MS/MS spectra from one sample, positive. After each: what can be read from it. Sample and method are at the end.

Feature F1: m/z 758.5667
Main peaks [10-100%]: 86.0958 [C5H12N+] 184.0726 [C5H15NO4P+] 185.0759 186.0771
Other peaks [0-10%]: 60.0803 87.0991 124.9991 [C2H6O4P+]
Interpretation: PC 34:2, C42H80NO8P, [M+H]+; phosphatidylcholine by its class-specific fragments. Retention time: 751 s.

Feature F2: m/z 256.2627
Main peaks [10-100%]: 57.0694 [C4H9+ (C12H25NO lost)] 88.0750 [C4H10NO+ (C12H24 lost)] 102.0908 [C5H12NO+ (C11H22 lost)] 256.2625 [C16H34NO+ precursor]
Other peaks [0-10%]: 55.0539 [C4H7+] 69.0693 [C5H9+ (C11H25NO lost)] 71.0850 [C5H11+ (C11H23NO lost)] 74.0595 [C3H8NO+ (C13H26 lost)] 98.1196 125.0700
Interpretation: [M+H]+ of C16H33NO. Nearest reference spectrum Palmitamide, CCCCCCCCCCCCCCCC(N)=O; the fit is partial, so an isomer is as likely. In shorthand, FA 16:0 amide. Chain isomers are possible. Compound class: Lipids and lipid-like molecules > Fatty Acyls. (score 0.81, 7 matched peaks). Retention time: 770 s.

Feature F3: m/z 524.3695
Main peaks [10-100%]: 86.0956 [C5H12N+] 104.1061 [C5H14NO+] 184.0725 [C5H15NO4P+] 524.3727 [C26H55NO7P+ precursor]
Other peaks [0-10%]: 60.0802 [C3H10N+] 124.9989 [C2H6O4P+] 341.3047 506.3608
Interpretation: Lipid: LPC 18:0 (C26H54NO7P, [M+H]+). Retention time: 832 s.

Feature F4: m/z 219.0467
Main peaks [10-100%]: 77.0380 [C6H5+ phenyl] 81.0692 93.0692 95.0484 [C6H7O+ (C6H4OS lost)] 105.0439 107.0848 121.1003 135.1160 140.9996 [C6H5O2S+ from *S(=O)(=O)c1ccccc1] 203.1421
Other peaks [0-10%]: 55.0538 [C4H7+ (C8H4O2S lost)] 57.0696 67.0537 [C5H7+ (C7H4O2S lost)] 69.0693 79.0535 [C6H7+ from *c1ccccc1] 91.0538 [C7H7+ (C5H4O2S lost)] 95.0848 105.0693 [C8H9+ (C4H2O2S lost)] 119.0850 [C9H11+ (C3O2S lost)] 133.1003 149.1323 219.0467 [C12H11O2S+ precursor]
Interpretation: [M+H]+ of C12H10O2S: Diphenylsulfone, O=S(=O)(c1ccccc1)c1ccccc1. Class: Benzene and substituted derivatives. Retention time: 772 s.
Possible structures for C12H10O2S [M+H]+ (probability): Diphenylsulfone, O=S(=O)(c1ccccc1)c1ccccc1 (0.93) | none of these (0.07)

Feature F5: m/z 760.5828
Main peaks [10-100%]: 86.0958 [C5H12N+] 184.0726 [C5H15NO4P+] 185.0760
Other peaks [0-10%]: 60.0803 87.0992 124.9991 [C2H6O4P+] 186.0772
Interpretation: Level 3: PC 34:1 | C42H82NO8P | [M+H]+. Only the total of carbons and double bonds is known. Retention time: 863 s.

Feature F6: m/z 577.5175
Main peaks [10-100%]: 55.0538 [C4H7+] 57.0694 [C4H9+] 67.0537 [C5H7+] 69.0693 [C5H9+] 71.0849 [C5H11+] 79.0535 [C6H7+] 81.0692 [C6H9+] 83.0848 [C6H11+] 85.1004 [C6H13+] 93.0691 [C7H9+] 95.0848 [C7H11+] 97.1004 [C7H13+] 107.0847 [C8H11+] 109.1003 [C8H13+] 111.1160 [C8H15+] 121.1003 [C9H13+] 123.1160 [C9H15+] 135.1160 [C10H15+] 239.2359 [C16H31O+] 265.2516 [C18H33O+] 577.5172 [C37H69O4+ precursor]
Other peaks [0-10%]: 149.1316 [C11H17+]
Interpretation: Tentative composition C37H69O4+. Retention time: 880 s.

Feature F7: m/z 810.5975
Main peaks [10-100%]: 86.0957 [C5H12N+] 184.0726 [C5H15NO4P+] 185.0759
Other peaks [0-10%]: 60.0803 87.0991 124.9991 [C2H6O4P+] 186.0771
Interpretation: PC 38:4, C46H84NO8P, [M+H]+; phosphatidylcholine by its class-specific fragments. Retention time: 842 s.

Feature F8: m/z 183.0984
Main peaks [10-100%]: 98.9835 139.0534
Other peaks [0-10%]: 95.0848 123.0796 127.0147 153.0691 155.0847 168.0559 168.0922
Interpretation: Not annotated. Retention time: 736 s.

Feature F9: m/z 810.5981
Main peaks [10-100%]: 86.0957 [C5H12N+] 184.0726 [C5H15NO4P+] 185.0759
Other peaks [0-10%]: 60.0803 87.0991 124.9991 [C2H6O4P+] 186.0771
Interpretation: Level 3: PC 38:4 | C46H84NO8P | [M+H]+. Retention time: 863 s.

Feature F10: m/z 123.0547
Main peaks [10-100%]: 80.0488 [C5H6N+ (HNCO lost)] 96.0437 [C5H6NO+ (HCN lost)] 123.0545 [C6H7N2O+ precursor]
Other peaks [0-10%]: 53.0382 [C4H5+ (C2H2N2O lost)] 67.0537 72.9366 78.0333 [C5H4N+ (CH3NO lost)] 81.0693 95.0485 105.0026 106.0280 [C6H4NO+ (NH3 lost)]
Interpretation: Nicotinamide, C6H6N2O, [M+H]+, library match (level 2). SMILES c1(C(N)=O)cccnc1 Alternative with the same formula: Isonicotinamide (NC(=O)c1ccncc1). Class: Pyridines and derivatives. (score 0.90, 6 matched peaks). Retention time: 40 s.

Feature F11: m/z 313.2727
Main peaks [10-100%]: 55.0538 [C4H7+] 57.0331 [C3H5O+] 57.0695 [C4H9+] 67.0537 [C5H7+] 69.0694 [C5H9+] 71.0850 [C5H11+] 81.0693 [C6H9+] 83.0849 [C6H11+] 85.1005 [C6H13+] 95.0849 [C7H11+] 109.1005 [C8H13+] 299.0604 313.2727 [C19H37O3+ precursor]
Other peaks [0-10%]: 56.9644 89.0590 97.1004 [C7H13+] 103.0747 123.1159 [C9H15+ (C10H22O3 lost)] 137.1329 228.0516 257.2485 283.0288
Interpretation: Lipid MG 16:0 (C19H38O4, [M+H-H2O]+); chains and positions are not fixed. Retention time: 197 s.

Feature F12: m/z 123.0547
Main peaks [10-100%]: 80.0488 [C5H6N+ (HNCO lost)] 96.0437 [C5H6NO+ (HCN lost)] 123.0545 [C6H7N2O+ precursor]
Other peaks [0-10%]: 53.0382 [C4H5+ (C2H2N2O lost)] 67.0537 68.9816 72.9366 78.0332 [C5H4N+ (CH3NO lost)] 81.0693 86.9921 95.0484 105.0026 106.0280 [C6H4NO+ (NH3 lost)]
Interpretation: Putatively Nicotinamide (C6H6N2O, [M+H]+): NC(=O)c1cccnc1 Could also be Isonicotinamide (NC(=O)c1ccncc1). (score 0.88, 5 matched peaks). Retention time: 1 s.

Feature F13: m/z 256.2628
Main peaks [10-100%]: 57.0694 [C4H9+ (C12H25NO lost)] 88.0749 [C4H10NO+ (C12H24 lost)] 102.0905 [C5H12NO+ (C11H22 lost)] 256.2625 [C16H34NO+ precursor]
Other peaks [0-10%]: 55.0540 [C4H7+] 69.0694 [C5H9+ (C11H25NO lost)] 71.0848 [C5H11+ (C11H23NO lost)] 74.0594 [C3H8NO+ (C13H26 lost)] 83.0848 [C6H11+ (C10H23NO lost)] 100.0752 [C5H10NO+ (C11H24 lost)] 116.1059 [C6H14NO+ (C10H20 lost)] 130.1214 [C7H16NO+ (C9H18 lost)] 144.1371 240.0846
Interpretation: C16H33NO, seen as [M+H]+. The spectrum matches Palmitamide, CCCCCCCCCCCCCCCC(N)=O (MSI level 2). Branching and double-bond position are not determined by this spectrum. (Fatty Acyls). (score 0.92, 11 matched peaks). Retention time: 812 s.

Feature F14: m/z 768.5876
Main peaks [10-100%]: 86.0958 [C5H12N+] 184.0727 [C5H15NO4P+] 185.0760
Other peaks [0-10%]: 60.0803 87.0992 124.9991 [C2H6O4P+] 186.0772
Interpretation: Level 3: PC O-36:4 | C44H82NO7P | [M+H]+. Retention time: 855 s.

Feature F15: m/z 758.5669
Main peaks [10-100%]: 86.0958 [C5H12N+] 184.0727 [C5H15NO4P+] 185.0761
Other peaks [0-10%]: 60.0804 87.0992 124.9992 [C2H6O4P+] 186.0773
Interpretation: Fragments are those of a phosphatidylcholine. Mass fits PC 34:2, C42H80NO8P, as [M+H]+. Retention time: 807 s.

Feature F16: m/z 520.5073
Main peaks [10-100%]: 73.0462 91.0567 107.9661 149.0440 167.0545 168.0547 264.2673 [C18H34N+] 280.2632 281.0508 299.0605 300.0614 301.0587 344.9754 345.9754 346.9732 416.0348 502.4954 [C34H64NO+ (H2O lost)] 520.5074 [C34H66NO2+ precursor]
Other peaks [0-10%]: 150.0447 225.0416 359.0265 417.0318
Interpretation: [M+H-H2O]+ of Cer 18:1;O2/16:0, C34H67NO3 (rule-based lipid annotation). Double-bond positions are not determined. Retention time: 561 s.

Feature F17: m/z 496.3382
Main peaks [10-100%]: 86.0959 [C5H12N+] 184.0728 [C5H15NO4P+] 185.0761
Other peaks [0-10%]: 60.0804 87.0993 104.1065 124.9993 [C2H6O4P+]
Interpretation: [M+H]+ of LPC 16:0, C24H50NO7P (rule-based lipid annotation). Branching and the place of the chain on the backbone are not determined. Retention time: 786 s.

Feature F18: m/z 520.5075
Main peaks [10-100%]: 73.0463 91.0567 107.9662 149.0443 167.0547 168.0554 239.0938 264.2675 [C18H34N+] 280.2632 281.0516 299.0609 300.0615 301.0589 344.9760 345.9758 346.9743 416.0362 502.4962 [C34H64NO+ (H2O lost)] 520.5070 [C34H66NO2+ precursor]
Other peaks [0-10%]: 225.0405 240.0943 284.0305
Interpretation: ceramide; Cer 18:1;O2/16:0; C34H67NO3; [M+H-H2O]+. Double-bond positions are not determined. Retention time: 644 s.

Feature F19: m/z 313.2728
Main peaks [10-100%]: 55.0539 [C4H7+] 57.0331 [C3H5O+] 57.0695 [C4H9+] 67.0537 [C5H7+] 69.0693 [C5H9+] 71.0850 [C5H11+] 81.0693 [C6H9+] 83.0849 [C6H11+] 84.9590 85.1005 [C6H13+] 95.0848 [C7H11+] 109.1004 [C8H13+] 243.0027 261.0134 313.2728 [C19H37O3+ precursor]
Other peaks [0-10%]: 97.1005 [C7H13+] 98.9858 123.1160 [C9H15+ (C10H22O3 lost)] 144.9907 163.0022 257.2463 [C16H33O2+ (C3H4O lost)] 299.0606
Interpretation: Lipid MG 16:0 (C19H38O4, [M+H-H2O]+); chains and positions are not fixed. Retention time: 131 s.

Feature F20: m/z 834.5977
Main peaks [10-100%]: 86.0958 [C5H12N+] 184.0726 [C5H15NO4P+] 185.0760
Other peaks [0-10%]: 60.0803 87.0992 124.9991 [C2H6O4P+] 186.0771
Interpretation: Fragments are those of a phosphatidylcholine. Mass fits PC 40:6, C48H84NO8P, as [M+H]+. Only the total of carbons and double bonds is known. Retention time: 882 s.

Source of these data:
Species: Homo sapiens
MS platform: Orbitrap Fusion Lumos
Extract: cold ethanol protein precipitation
Method: C18 HSS T3, positive mode
Material: plasma (NIST SRM 1950)
Project: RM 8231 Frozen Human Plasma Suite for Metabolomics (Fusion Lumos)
Keywords: metabolomics, reference material, plasma, high resolution, orbitrap, SRM
MassIVE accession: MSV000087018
